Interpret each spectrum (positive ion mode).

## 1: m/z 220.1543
57.0345 10
60.0452 32
61.0291 10
71.0862 30
72.0452 15
72.0816 14
73.0291 13
74.0606 29
84.0811 45 <C5H10N+>
85.0290 13
85.0654 22
86.0606 19
86.0970 22
88.1125 72 <C5H14N+>
100.1123 30
102.0917 12
126.0914 11
128.0708 19
130.1226 56 <C7H16NO+ (C3H6O3 lost)>
132.0655 13
132.1024 17
142.1225 46 <C8H16NO+ (C2H6O3 lost)>
146.0811 413 <C6H12NO3+ (C4H10O lost)>
147.0841 12
150.0585 11
156.1020 15
158.0602 10
160.1331 32
173.1283 15
174.0947 14
174.1125 55 <C8H16NO3+ (C2H6O lost)>
175.0872 27
184.1331 38
202.1436 999 <C10H20NO3+ (H2O lost)>
203.1468 66
220.1541 186 <C10H22NO4+ precursor>
Call: Ion C10H22NO4+, likely [M+H]+ of C10H21NO4; structure open. tR 0.5 min.

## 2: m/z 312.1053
70.0659 93 <C4H8N+>
72.0814 26
84.0450 33 <C4H6NO+>
84.0813 109 <C5H10N+>
108.0447 19
110.0713 28
118.0865 20
119.0494 20
120.0807 38 <C8H10N+>
123.0437 27
123.0920 23
128.0819 29
130.0495 18
130.0860 21
136.0759 127 <C8H10NO+>
137.0791 19
139.0499 27
156.0764 22
165.0542 73 <C9H9O3+>
166.0599 18
182.0809 60 <C9H12NO3+>
196.1090 21
197.1286 24
208.0603 19
209.1273 27
212.0892 821 <C8H15NNaO4+>
213.0932 37
213.1223 29
247.1084 35
247.9416 20
252.1345 32
253.1189 27
293.1150 25
294.0951 85 <C12H17NNaO6+ (H2O lost)>
299.3450 19
312.1049 999 <C12H19NNaO7+ precursor>
Call: Ion C12H19NNaO7+, likely [M+Na]+ of C12H19NO7; structure open. Likely class: Carboxylic acids and derivatives. tR 0.5 min.
Chance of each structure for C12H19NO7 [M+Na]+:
O=C(O)CCCCCC(NC(=O)CCC(=O)O)C(=O)O (in silico) 0.15
something else 0.85

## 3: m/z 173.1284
56.9656 42
57.0455 38
60.0451 46 <C2H6NO+>
69.0342 47 <C4H5O+>
69.0706 28
70.0657 91 <C4H8N+>
71.0498 63 <C4H7O+>
71.0611 61 <C3H7N2+>
72.0451 39
72.0814 202 <C4H10N+>
74.0606 32
82.0658 31
84.0813 138 <C5H10N+ (C3H7NO2 lost)>
85.0287 28
86.0604 35
86.0969 552 <C5H12N+ (C3H5NO2 lost)>
87.0444 100 <C4H7O2+ (C4H10N2 lost)>
87.0558 63 <C3H7N2O+ (C5H10O lost)>
99.0445 44 <C5H7O2+ (C3H10N2 lost)>
100.0761 115 <C5H10NO+ (C3H7NO lost)>
103.1232 34
104.0712 36
110.0602 37
112.0760 29
113.1076 41 <C6H13N2+ (C2H4O2 lost)>
114.0916 999 <C6H12NO+ (C2H5NO lost)>
115.0951 35
116.0708 68 <C5H10NO2+ (C3H7N lost)>
126.0913 69 <C7H12NO+ (CH5NO lost)>
128.1070 85 <C7H14NO+ (CH3NO lost)>
131.1179 488 <C6H15N2O+ (C2H2O lost)>
154.0861 173
155.0898 32
156.1018 32
156.1383 244
173.1285 144 <C8H17N2O2+ precursor>
Call: Ion C8H17N2O2+, likely [M+H]+ of C8H16N2O2; structure open. Likely class: Carboxylic acids and derivatives. tR 0.5 min.
Chance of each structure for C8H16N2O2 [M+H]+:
N-(4-acetamidobutyl)acetamide, CC(=O)NCCCCNC(C)=O 0.30
N-(5-formamidopentyl)acetamide, CC(=O)NCCCCCNC=O (in silico) 0.03
something else 0.67

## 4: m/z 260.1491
69.0341 68 <C4H5O+>
70.0658 90 <C4H8N+>
72.0813 64 <C4H10N+>
83.0497 81 <C5H7O+>
83.0608 144
84.0449 251 <C4H6NO+>
84.0813 726 <C5H10N+>
85.0289 76 <C4H5O2+>
86.0969 999 <C5H12N+>
87.0320 80
88.0397 135 <C3H6NO2+>
96.0448 91 <C5H6NO+>
98.0968 91 <C6H12N+>
99.0443 195 <C5H7O2+>
128.0707 100 <C6H10NO2+>
129.0658 67
129.1021 301
130.0500 107 <C5H8NO3+>
130.0864 224 <C6H12NO2+>
132.1020 123 <C6H14NO2+>
140.1072 82 <C8H14NO+>
144.1019 68 <C7H14NO2+>
145.0736 294
147.0761 69
147.1127 256
178.1221 69 <C11H16NO+ (CH6O4 lost)>
196.1317 157
197.1286 190
214.1072 146 <C10H16NO4+ (C2H6O lost)>
214.1433 899 <C11H20NO3+ (CH2O2 lost)>
224.1275 66 <C12H18NO3+ (2 H2O lost)>
232.1542 88 <C11H22NO4+ (CO lost)>
242.1397 422 <C12H20NO4+ (H2O lost)>
243.1349 108
243.1707 71
260.1494 364 <C12H22NO5+ precursor>
Call: Ion formula C12H22NO5+; adduct and structure open. Likely class: Carboxylic acids and derivatives. tR 0.5 min.

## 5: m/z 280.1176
55.0550 98 <C4H7+>
56.0503 93 <C3H6N+>
70.0658 182 <C4H8N+>
72.0814 287 <C4H10N+>
84.0450 165 <C4H6NO+>
84.0813 102 <C5H10N+>
85.0290 65 <C4H5O2+>
86.0970 63 <C5H12N+>
87.0321 169
87.0444 68 <C4H7O2+>
91.0548 243 <C7H7+>
101.0600 95 <C5H9O2+>
104.0531 211
116.0709 309 <C5H10NO2+>
120.0810 678 <C8H10N+>
130.0502 77 <C5H8NO3+>
130.0652 168 <C9H8N+>
131.0494 64 <C9H7O+>
131.0578 267
132.0807 315 <C9H10N+>
133.0317 195
136.0757 317 <C8H10NO+>
144.0804 155 <C10H10N+>
150.0580 193
156.0808 203 <C11H10N+>
156.1016 66 <C8H14NO2+>
163.0866 85
164.0929 113 <C6H14NO4+>
166.0862 61 <C9H12NO2+>
181.0967 82
198.0917 165 <C13H12NO+ (CH6O4 lost)>
216.1022 207 <C13H14NO2+ (CH2O2 + H2O lost)>
234.1121 999 <C13H16NO3+ (CH2O2 lost)>
244.0974 65 <C14H14NO3+ (2 H2O lost)>
262.1069 742 <C14H16NO4+ (H2O lost)>
280.1170 518 <C14H18NO5+ precursor>
Call: Ion formula C14H18NO5+; adduct and structure open. Likely class: Carboxylic acids and derivatives. tR 0.5 min.
Chance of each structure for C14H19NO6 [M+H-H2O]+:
O=C(O)C(Cc1ccccc1)NCC(=O)C(O)C(O)CO 0.27
O=C(O)C(Cc1ccccc1)NCC1(O)OCC(O)C1O 0.11
something else 0.62

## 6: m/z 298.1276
70.0657 112 <C4H8N+>
72.0814 62 <C4H10N+>
84.0813 235 <C5H10N+>
85.0290 61 <C4H5O2+>
86.0967 83 <C5H12N+>
87.0319 74
91.0548 171 <C7H7+>
103.0547 57 <C8H7+>
105.0705 86 <C8H9+>
107.0492 67 <C7H7O+>
110.0714 79
114.0547 59 <C5H8NO2+>
115.0392 73 <C5H7O3+>
120.0810 422 <C8H10N+>
123.0918 153
130.0651 130 <C9H8N+>
130.0857 66 <C6H12NO2+>
131.0576 227
132.0810 223 <C9H10N+>
136.0621 100
136.0758 95 <C8H10NO+>
139.0482 61
144.0807 98 <C10H10N+>
156.0809 140 <C11H10N+>
162.0921 73 <C10H12NO+>
166.0867 72 <C9H12NO2+>
198.0910 128 <C13H12NO+>
216.1020 166 <C13H14NO2+ (CH6O4 lost)>
234.1121 802 <C13H16NO3+ (CH2O2 + H2O lost)>
236.1466 56
244.0963 78 <C14H14NO3+ (3 H2O lost)>
252.1233 146 <C13H18NO4+ (CH2O2 lost)>
262.1074 677 <C14H16NO4+ (2 H2O lost)>
263.0668 72
280.1176 999 <C14H18NO5+ (H2O lost)>
298.1279 178 <C14H20NO6+ precursor>
Call: Ion C14H20NO6+, likely [M+H]+ of C14H19NO6; structure open. Likely class: Carboxylic acids and derivatives. tR 0.5 min.
Chance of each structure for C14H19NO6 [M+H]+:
O=C(O)C(Cc1ccccc1)NCC1(O)OCC(O)C1O 0.24
O=C(O)C(Cc1ccccc1)NCC(=O)C(O)C(O)CO 0.19
something else 0.57

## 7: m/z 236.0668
70.0659 35
72.0815 27
84.0815 50
86.0968 35
91.0548 16
101.0601 29
107.0498 25
114.1366 18
120.0811 59 <C8H10N+>
121.0650 15
129.1020 27
130.0865 28
132.0557 14
136.0753 38
138.8723 14
146.0714 47 <C8H8N3+ (C2H2O4 lost)>
150.1420 14
159.0652 24
160.0506 29
178.0609 198 <C8H8N3O2+ (C2H2O2 lost)>
190.0611 239 <C9H8N3O2+ (CH2O2 lost)>
218.0560 999 <C10H8N3O3+ (H2O lost)>
219.0588 49
219.9237 16
236.0673 201 <C10H10N3O4+ precursor>
Call: Ion C10H10N3O4+, likely [M+H]+ of C10H9N3O4; structure open. tR 0.5 min.

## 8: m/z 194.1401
58.0659 58 <C3H8N+>
89.0602 11
135.0441 205
135.0917 999 <C8H11N2+ (CH5N3 lost)>
136.0477 12
136.0954 31
149.0598 14
151.0863 11
153.1019 12
154.0495 14
177.1130 36
188.9248 27
194.1398 199 <C9H16N5+ precursor>
Call: Ion C9H16N5+, likely [M+H]+ of C9H15N5; structure open. tR 0.6 min.

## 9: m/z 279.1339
56.0502 47
70.0658 232 <C4H8N+ pyrrolinium (proline/pyrrolidine immonium)>
72.0814 18 <C4H10N+>
74.0606 19
84.0451 53
84.0812 32 <C5H10N+>
86.0969 26 <C5H12N+>
87.0316 20
91.0547 69 <C7H7+ benzyl/tropylium>
104.0531 95
114.0549 50 <C5H8NO2+>
115.0389 16
116.0708 992 <C5H10NO2+>
117.0745 22
119.0492 53 <C8H7O+>
120.0809 109 <C8H10N+ phenylalanine immonium>
121.0651 23 <C8H9O+>
130.0499 20
130.0652 33 <C9H8N+>
131.0581 46
132.0652 24 <C5H10NO3+>
132.0811 59 <C9H10N+>
133.0319 60
136.0757 999 <C8H10NO+ tyrosine immonium>
137.0791 36
147.0437 35 <C9H7O2+>
149.0228 24
150.0582 106
156.0805 35 <C11H10N+>
198.0913 27 <C13H12NO+ (CH7NO3 lost)>
216.1020 34 <C13H14NO2+ (CH5NO2 lost)>
234.1126 193 <C13H16NO3+ (CH3NO lost)>
261.0853 26
261.1236 27
262.1070 161 <C14H16NO4+ (NH3 lost)>
279.1329 261 <C14H19N2O4+ precursor>
Call: tyrosyl-proline, C14H18N2O4, [M+H]+, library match (level 2). SMILES O=C(O)C1CCCN1C(=O)C(N)Cc1ccc(O)cc1. Class: Organic acids and derivatives > Carboxylic acids and derivatives. tR 0.6 min.

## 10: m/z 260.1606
56.0503 37
67.0547 33
69.0704 54 <C5H9+>
70.0658 55 <C4H8N+>
72.0814 68 <C4H10N+>
83.0609 480 <C4H7N2+>
84.0449 475 <C4H6NO+>
84.0813 278 <C5H10N+>
85.0286 43 <C4H5O2+>
85.0655 64 <C5H9O+>
86.0969 809 <C5H12N+>
88.0400 42 <C3H6NO2+>
97.0760 42 <C5H9N2+>
99.0445 162 <C5H7O2+>
101.0710 87 <C4H9N2O+>
128.0705 44 <C6H10NO2+>
129.0568 35
129.0662 118 <C5H9N2O2+>
129.1025 136 <C6H13N2O+>
130.0499 118 <C5H8NO3+>
130.0862 67 <C6H12NO2+>
132.1020 589 <C6H14NO2+>
134.9154 31
141.0653 45 <C6H9N2O2+>
144.1013 39
145.0732 146
147.1126 122 <C6H15N2O2+>
196.1463 206
197.1286 636 <C10H17N2O2+ (CH5NO2 lost)>
201.0637 53
214.1076 116 <C10H16NO4+ (CH6N2 lost)>
214.1431 245
225.1244 55 <C11H17N2O3+ (H2O + NH3 lost)>
242.1512 999 <C11H20N3O3+ (H2O lost)>
243.1333 526 <C11H19N2O4+ (NH3 lost)>
Call: Ion C11H22N3O4+, likely [M+H]+ of C11H21N3O4; structure open. Likely class: Carboxylic acids and derivatives. tR 0.6 min.
Chance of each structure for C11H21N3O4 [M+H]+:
Gln-Ile, CCC(C)C(NC(=O)C(N)CCC(N)=O)C(=O)O 0.10
Gln-Leu, CC(C)CC(NC(=O)C(N)CCC(N)=O)C(=O)O 0.06
something else 0.84

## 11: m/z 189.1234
56.9655 31
60.0452 21
67.0749 22
70.0657 32
72.0814 31
75.0562 20
84.0451 23
84.0814 76 <C5H10N+>
86.0969 999 <C5H12N+>
87.1003 35
123.8814 22
129.1020 32
132.1020 585 <C6H14NO2+ (C2H3NO lost)>
143.1178 403 <C7H15N2O+ (CH2O2 lost)>
161.0967 25
164.1534 21
173.0270 23
189.1234 28 <C8H17N2O3+ precursor>
Call: Ion C8H17N2O3+, likely [M+H]+ of C8H16N2O3; structure open. Likely class: Carboxylic acids and derivatives. tR 0.6 min.
Chance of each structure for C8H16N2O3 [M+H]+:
Gly-Ile, CCC(C)C(NC(=O)CN)C(=O)O 0.15
Gly-Leu, CC(C)CC(NC(=O)CN)C(=O)O 0.12
something else 0.73

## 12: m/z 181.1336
52.9967 25
56.9658 27
66.9418 27
83.0497 69 <C5H7O+ (C5H10N2 lost)>
84.0813 54 <C5H10N+ (C5H7NO lost)>
91.0549 37 <C7H7+ (C3H10N2O lost)>
93.0702 53 <C7H9+ (C3H8N2O lost)>
95.9887 31
97.0764 34 <C5H9N2+ (C5H8O lost)>
107.0493 41 <C7H7O+ (C3H10N2 lost)>
109.0644 37 <C7H9O+ (C3H8N2 lost)>
121.0650 122 <C8H9O+ (C2H8N2 lost)>
135.0436 45
135.0805 137 <C9H11O+ (CH6N2 lost)>
136.0754 188 <C8H10NO+ (C2H7N lost)>
137.1074 208 <C8H13N2+ (C2H4O lost)>
139.9821 79
140.0692 34
153.0545 60
153.0914 42
153.1024 44 <C8H13N2O+ (C2H4 lost)>
164.0705 35
165.0543 40
176.9808 99
181.1335 999 <C10H17N2O+ precursor>
Call: Ion formula C10H17N2O+; adduct and structure open. tR 0.6 min.

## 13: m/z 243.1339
70.0658 18
72.0814 12
83.0610 57 <C4H7N2+>
84.0449 637 <C4H6NO+>
84.0813 33
86.0969 999 <C5H12N+>
87.1003 26
99.0444 17
100.0761 10
113.0714 13
129.0659 90 <C5H9N2O2+>
129.1026 26
132.1019 656 <C6H14NO2+>
133.1048 16
141.0657 63 <C6H9N2O2+>
152.1073 12
180.0650 13
196.1448 15
197.1283 503 <C10H17N2O2+ (CH2O2 lost)>
198.1314 27
225.1248 25
225.1599 20
243.1335 59 <C11H19N2O4+ precursor>
Call: Ion formula C11H19N2O4+; adduct and structure open. Likely class: Carboxylic acids and derivatives. tR 0.6 min.

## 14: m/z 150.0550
55.0186 14 <C3H3O+ (C5H5NO lost)>
56.0503 10
56.9653 7
65.0394 7 <C5H5+ (C3H3NO2 lost)>
67.0548 8 <C5H7+ (C3HNO2 lost)>
68.0795 6
79.0547 24 <C6H7+ (C2HNO2 lost)>
81.0704 9
89.9405 8
91.0545 13 <C7H7+ (CHNO2 lost)>
93.0704 16
95.0494 29 <C6H7O+ (C2HNO lost)>
95.0859 15
96.0450 17 <C5H6NO+ (C3H2O lost)>
99.0037 18
103.0544 28
104.0531 6
105.0702 25
105.9629 8
107.0494 43 <C7H7O+ (HNCO lost)>
108.0528 6
109.0651 14
116.9659 12
121.0286 20 <C7H5O2+ (CH3N lost)>
121.0524 8
121.0653 18
122.0194 54
122.0602 104 <C7H8NO+ (CO lost)>
122.0972 8
123.0803 13
125.9607 8
131.0483 7
132.0446 10 <C8H6NO+ (H2O lost)>
133.0290 22 <C8H5O2+ (NH3 lost)>
133.0652 7
150.0549 999 <C8H8NO2+ precursor>
Call: Ion formula C8H8NO2+; adduct and structure open. tR 0.6 min.

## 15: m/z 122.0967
67.0550 27
72.9378 37
78.9976 20
79.0546 35
90.9480 11
93.0703 28
94.0655 11
95.0496 48
95.0861 16
97.0080 193
99.0039 32
100.0250 12
103.0544 30
104.0089 12
104.0577 21
105.0702 999 <C8H9+ (NH3 lost)>
106.0736 60
116.9665 52
120.0239 11
122.0966 42 <C8H12N+ precursor>
Call: Ion formula C8H12N+; adduct and structure open. Likely class: Benzene and substituted derivatives. tR 0.6 min.

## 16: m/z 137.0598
55.0186 113 <C3H3O+ (C5H6O lost)>
55.9352 204
56.9655 216
65.0394 52 <C5H5+ (C3H4O2 lost)>
67.0303 53
67.0549 129 <C5H7+ (C3H2O2 lost)>
69.0341 84 <C4H5O+ (C4H4O lost)>
79.0549 304 <C6H7+ (C2H2O2 lost)>
81.0341 148 <C5H5O+ (C3H4O lost)>
81.0705 682 <C6H9+ (C2O2 lost)>
84.0811 58
91.0547 827 <C7H7+ (CH2O2 lost)>
93.0704 153 <C7H9+ (CO2 lost)>
94.0657 162
95.0499 123 <C6H7O+ (C2H2O lost)>
95.0610 74
96.0448 131
109.0651 999 <C7H9O+ (CO lost)>
110.0605 85
114.9712 170
116.0275 52
119.0354 52
119.0493 410 <C8H7O+ (H2O lost)>
120.0528 66
128.9510 320
137.0595 771 <C8H9O2+ precursor>
Call: Ion formula C8H9O2+; adduct and structure open. tR 0.6 min.

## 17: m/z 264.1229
50.9150 58
68.9181 46
70.0658 115 <C4H8N+>
86.0967 67 <C5H12N+>
216.0881 79
246.1129 999 <C14H16NO3+ (H2O lost)>
248.1036 65
264.1233 823 <C14H18NO4+ precursor>
Call: Ion formula C14H18NO4+; adduct and structure open. tR 0.6 min.

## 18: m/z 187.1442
53.9190 34
55.9353 41
58.0659 44
69.0707 48 <C5H9+>
70.0659 98
72.0450 83 <C3H6NO+>
72.0814 123 <C4H10N+>
84.0449 66
84.0812 38
86.0969 824 <C5H12N+>
101.0716 48
114.0917 110 <C6H12NO+ (C3H7NO lost)>
128.0710 49
128.1070 942 <C7H14NO+ (C2H5NO lost)>
131.1182 97 <C6H15N2O+ (C3H4O lost)>
142.1227 72
145.1336 999 <C7H17N2O+ (C2H2O lost)>
146.0600 95
146.1371 52
159.0787 38
170.0603 48
187.1438 377 <C9H19N2O2+ precursor>
Call: Level 2: N-(5-acetamidopentyl)acetamide | C9H18N2O2 | [M+H]+ | CC(=O)NCCCCCNC(C)=O. Class: Organic acids and derivatives > Carboxylic acids and derivatives. tR 0.7 min.

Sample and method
Organism: Rattus norvegicus
MS platform: Q Exactive
Strain: Sprague Dawley
Latitude and longitude as deposited: 42.06 N, 87.67 W
Material: feces
Method: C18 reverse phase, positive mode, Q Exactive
Time: time point 2
Extract: methanol-water methanol-water (1:1)
Treatment: prebiotic diet (GOS and polydextrose)
Project: ONR Primary - Stool and Plasma
Keywords: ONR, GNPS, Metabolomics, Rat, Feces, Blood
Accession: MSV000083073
